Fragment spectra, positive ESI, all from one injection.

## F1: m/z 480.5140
strong (>30%): 480.5134 [C32H66NO+ (precursor)]
medium (5-30%): 228.2342 [C14H30NO+] 256.2653 [C16H34NO+]
weak (<5%): 85.1025 [C6H13+] 86.0977 [C5H12N+] 88.0760 [C4H10NO+] 105.8610 109.1067 116.1110 130.1221 [C7H16NO+] 182.9176 225.7535 229.2353 238.1343 242.2780 257.2673 271.2712 282.3337 284.2964 [C18H38NO+] 333.1536 340.3554 [C22H46NO+] 378.3199 410.4386 [C27H56NO+] 425.8229 436.5049 437.3817 444.2135 477.6801
Annotation?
Ion C32H66NO+, likely [M+H]+ of C32H65NO; structure open. Likely class: Fatty Acyls. Retention time: 10.8 min.
Chance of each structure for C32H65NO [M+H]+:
- N-hexadecylhexadecanamide, CCCCCCCCCCCCCCCCNC(=O)CCCCCCCCCCCCCCC: 38%
- N-octadecyltetradecanamide, CCCCCCCCCCCCCCCCCCNC(=O)CCCCCCCCCCCCC: 20%
- other: 42%

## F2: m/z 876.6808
strong (>30%): 184.0752 [C12H10NO+]
medium (5-30%): 85.1027 123.1149 185.0840 186.0792 215.1672 233.1817 268.0009 [C10H7NO6P+] 275.9570 283.9974 305.9808 350.1490 521.2200 560.1588 562.2591 586.2505 594.3992 599.4940 681.5140 689.6435 [C45H85O4+] 690.6492 695.2880 736.3521 756.6204 757.5885 [C47H82O5P+] 873.0735 874.6940 876.6796 [C52H95NO7P+ (precursor)]
What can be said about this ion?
Lipid: PC O-44:6 (C52H94NO7P, [M+H]+). Retention time: 9.7 min.

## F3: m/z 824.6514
strong (>30%): 184.0752 [C12H10NO+]
medium (5-30%): 46.9596 85.0311 86.1013 128.0487 [C9H6N+] 138.0530 183.8111 185.0776 186.0763 [C8H12NO4+] 196.8631 237.1106 [C13H17O4+] 242.2932 261.2267 264.2664 [C18H34N+] 265.2714 265.3196 268.2743 274.0819 [C11H17NO5P+] 353.2729 376.7745 461.7742 497.2713 673.4579 689.6332 803.5059 806.7040 810.6949 822.0048
Annotation?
Level 3: PC O-40:4 | C48H90NO7P | [M+H]+. Retention time: 8.4 min.

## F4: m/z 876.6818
strong (>30%): 184.0746
medium (5-30%): 117.9583 149.1369 185.1044 213.1920 238.9017 305.9825 464.3453 478.3709 575.5773 [C39H75O2+] 591.2824 602.5279 [C35H73NO4P+] 603.5305 624.4737 [C36H67NO5P+] 689.6364 690.6412 [C44H84NO4+] 691.2109 691.6381 694.6645 695.6655 707.4910 812.5529 814.5183 835.6750 863.3625 873.4321 874.6520 876.6785 [C52H95NO7P+ (precursor)]
Best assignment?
Level 3: PC O-44:6 | C52H94NO7P | [M+H]+. Retention time: 8.9 min.

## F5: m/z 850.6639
strong (>30%): 184.0739 [C5H15NO4P+]
medium (5-30%): 117.0920 [C6H13O2+] 125.0035 145.0889 185.0757 185.1179 [C10H17O3+] 186.1037 353.0265 407.8330 465.3696 506.3814 577.4818 593.5419 606.3372 638.3093 662.6171 [C39H85NO4P+] 697.5123 [C40H74O7P+] 737.5556 778.9218 790.5766 790.6157 [C47H85NO6P+] 796.6356 [C50H87NO4P+] 796.7703 806.9755 808.0003 846.6520 847.6650 850.6608 [C50H93NO7P+ (precursor)]
Which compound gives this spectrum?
[M+H]+ of PC O-42:5, C50H92NO7P (rule-based lipid annotation). Retention time: 8.7 min.

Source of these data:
Species named by the depositors: Homo sapiens
Acquired on: maXis
Preparation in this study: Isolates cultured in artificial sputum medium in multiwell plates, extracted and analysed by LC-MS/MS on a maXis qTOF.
Material: culture
Medium: artificial sputum medium
Study: CF Strains ASM Media
Keywords: Cystic Fibrosis, isolates, pathogen
